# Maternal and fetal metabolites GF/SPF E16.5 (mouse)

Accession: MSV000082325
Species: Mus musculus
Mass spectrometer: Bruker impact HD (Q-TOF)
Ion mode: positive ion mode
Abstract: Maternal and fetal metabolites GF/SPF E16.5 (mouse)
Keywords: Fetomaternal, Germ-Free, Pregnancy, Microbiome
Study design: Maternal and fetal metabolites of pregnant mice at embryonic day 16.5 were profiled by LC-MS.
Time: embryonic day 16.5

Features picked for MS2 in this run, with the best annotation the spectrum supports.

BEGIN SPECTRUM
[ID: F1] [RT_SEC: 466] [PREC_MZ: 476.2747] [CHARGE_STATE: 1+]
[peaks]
[119.0874, 10]
[120.0113, 9]
[121.0989, 6]
[122.0264, 7]
[130.0484, 9] <C5H8NO3+>
[150.0536, 6] <C8H8NO2+>
[177.0236, 6]
[178.9975, 7]
[184.0636, 11]
[216.0684, 7]
[235.2006, 6]
[253.0562, 7]
[261.2218, 6] <C18H29O+>
[304.2487, 7] <C16H34NO4+>
[306.2374, 7]
[317.2504, 8]
[335.2539, 33] <C21H35O3+>
[348.1042, 6]
[396.9811, 6]
[401.6913, 7]
[404.2362, 7]
[411.2271, 7] <C22H36O5P+>
[418.0862, 7]
[431.5051, 8]
[458.2655, 12] <C23H41NO6P+>
[473.2339, 7]
[474.2506, 18]
[476.2729, 100] <C23H43NO7P+ precursor>
END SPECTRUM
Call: LPE 18:3, C23H42NO7P, [M+H]+; lysophosphatidylethanolamine by its class-specific fragments.

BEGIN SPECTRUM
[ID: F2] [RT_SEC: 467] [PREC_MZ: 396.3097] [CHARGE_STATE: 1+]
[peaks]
[81.0694, 1] <C6H9+>
[83.0844, 1] <C6H11+>
[85.0270, 19] <C4H5O2+>
[95.0843, 1] <C7H11+>
[97.0998, 1] <C7H13+>
[99.0808, 1]
[109.1014, 1] <C8H13+>
[123.1151, 2] <C9H15+>
[133.0986, 1]
[144.1005, 2] <C7H14NO2+>
[157.0481, 1] <C7H9O4+>
[161.1283, 1]
[165.1244, 1]
[217.1898, 1]
[235.1998, 1]
[267.1607, 1]
[337.2416, 1]
[394.2987, 1]
[396.3095, 100] <C23H42NO4+ precursor>
END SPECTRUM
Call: The ion is C23H42NO4+.

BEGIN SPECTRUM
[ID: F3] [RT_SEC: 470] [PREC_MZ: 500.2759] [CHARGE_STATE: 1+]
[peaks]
[83.0487, 5] <C5H7O+>
[102.0547, 5] <C4H8NO2+>
[119.0865, 7]
[133.1013, 10] <C10H13+>
[155.9721, 5]
[173.1334, 6]
[291.1327, 7] <C13H24O5P+>
[303.8398, 4]
[311.2631, 5]
[312.2233, 5]
[328.2597, 4] <C22H34NO+>
[329.2749, 5]
[341.1744, 9]
[355.4288, 4]
[359.2570, 36] <C23H35O3+>
[360.2640, 6] <C19H39NO3P+>
[387.1788, 4]
[412.1457, 5]
[430.7083, 8]
[434.5222, 5]
[439.7412, 5]
[482.2665, 14] <C25H41NO6P+>
[483.2643, 10]
[497.2779, 4]
[497.7372, 10]
[498.2491, 12]
[498.7405, 5]
[500.2734, 100] <C25H43NO7P+ precursor>
END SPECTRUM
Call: lysophosphatidylethanolamine; LPE 20:5; C25H42NO7P; [M+H]+. Double-bond position and branching are not determined.

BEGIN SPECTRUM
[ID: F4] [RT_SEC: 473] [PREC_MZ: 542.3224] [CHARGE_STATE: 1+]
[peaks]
[86.0942, 2]
[104.1065, 22] <C5H14NO+>
[105.1098, 2]
[106.0474, 3]
[120.0827, 1]
[122.0327, 2]
[124.9995, 7] <C2H6O4P+>
[146.9752, 2]
[184.0723, 62] <C5H15NO4P+>
[185.0764, 5]
[187.1458, 2]
[213.9850, 1]
[258.1031, 2]
[334.9138, 1]
[335.2585, 2]
[400.9089, 2]
[435.2013, 2]
[453.1929, 2]
[471.1988, 1]
[481.2329, 9]
[482.2615, 2]
[490.0074, 1]
[498.4943, 4]
[508.0038, 1]
[524.3132, 9] <C28H47NO6P+>
[540.2335, 3]
[540.3021, 17]
[542.3244, 100] <C28H49NO7P+ precursor>
END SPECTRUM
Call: Fragments are those of a lysophosphatidylcholine. Mass fits LPC 20:5, C28H48NO7P, as [M+H]+.

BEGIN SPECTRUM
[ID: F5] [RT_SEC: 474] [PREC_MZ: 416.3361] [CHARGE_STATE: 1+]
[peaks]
[85.0274, 12] <C4H5O2+>
[119.0840, 3] <C9H11+>
[144.1004, 1] <C7H14NO2+>
[145.0482, 3] <C6H9O4+>
[339.2520, 1] <C20H35O4+>
[357.2631, 1] <C20H37O5+>
[416.3364, 100] <C23H46NO5+ precursor>
END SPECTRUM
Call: Fragments are those of a acylcarnitine. Mass fits CAR 16:0;O, C23H45NO5, as [M+H]+. The places of the oxygens and of any double bond are not determined.

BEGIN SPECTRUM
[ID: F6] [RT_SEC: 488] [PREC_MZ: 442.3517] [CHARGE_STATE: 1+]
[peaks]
[79.0528, 1] <C6H7+>
[81.0689, 1]
[85.0273, 21] <C4H5O2+>
[86.0309, 1]
[93.0678, 1]
[95.0812, 1]
[97.1002, 1]
[103.0370, 1] <C4H7O3+>
[107.0836, 1] <C8H11+>
[119.0840, 1] <C9H11+>
[121.0992, 1]
[133.0978, 1]
[135.1146, 1]
[144.1011, 3] <C7H14NO2+>
[145.0495, 3] <C6H9O4+>
[147.1161, 1]
[157.0446, 1]
[161.1280, 1]
[163.1454, 1]
[184.0738, 1]
[204.1213, 1]
[219.2044, 1]
[245.2254, 1]
[263.2359, 1]
[383.2872, 1]
[440.3350, 2]
[442.3523, 100] <C25H48NO5+ precursor>
END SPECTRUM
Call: Fragments are those of a acylcarnitine. Mass fits CAR 18:1;O, C25H47NO5, as [M+H]+. Only the carbons, unsaturation and extra oxygens of the chain are known.

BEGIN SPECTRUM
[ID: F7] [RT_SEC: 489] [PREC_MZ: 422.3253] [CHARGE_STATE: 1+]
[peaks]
[81.0694, 2] <C6H9+>
[85.0274, 19] <C4H5O2+>
[86.0296, 1]
[91.0525, 1] <C7H7+>
[93.0707, 1]
[95.0834, 1]
[96.0882, 1]
[107.0826, 1]
[109.1007, 3] <C8H13+>
[121.1002, 3] <C9H13+>
[137.1294, 1]
[144.1022, 1] <C7H14NO2+>
[145.1014, 1]
[149.0917, 1]
[149.1315, 1]
[151.1479, 1]
[157.0461, 1]
[161.1303, 1]
[163.1429, 1]
[173.1287, 1]
[177.1627, 1]
[243.2058, 1]
[251.1367, 1]
[261.2193, 1] <C18H29O+>
[279.1541, 1]
[363.2511, 1] <C22H35O4+>
[364.2591, 1]
[422.3250, 100] <C25H44NO4+ precursor>
END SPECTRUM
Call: acylcarnitine; CAR 18:3; C25H43NO4; [M+H]+.

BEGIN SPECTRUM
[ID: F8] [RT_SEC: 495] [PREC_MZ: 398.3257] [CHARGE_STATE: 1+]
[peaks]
[85.0274, 15] <C4H5O2+>
[144.1013, 2] <C7H14NO2+>
[219.2099, 1]
[237.2203, 1] <C16H29O+>
[339.2521, 3] <C20H35O4+>
[340.2563, 1]
[398.3256, 100] <C23H44NO4+ precursor>
END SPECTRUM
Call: Fragments are those of a acylcarnitine. Mass fits CAR 16:1, C23H43NO4, as [M+H]+. The chain is known only by its carbons and double bonds.
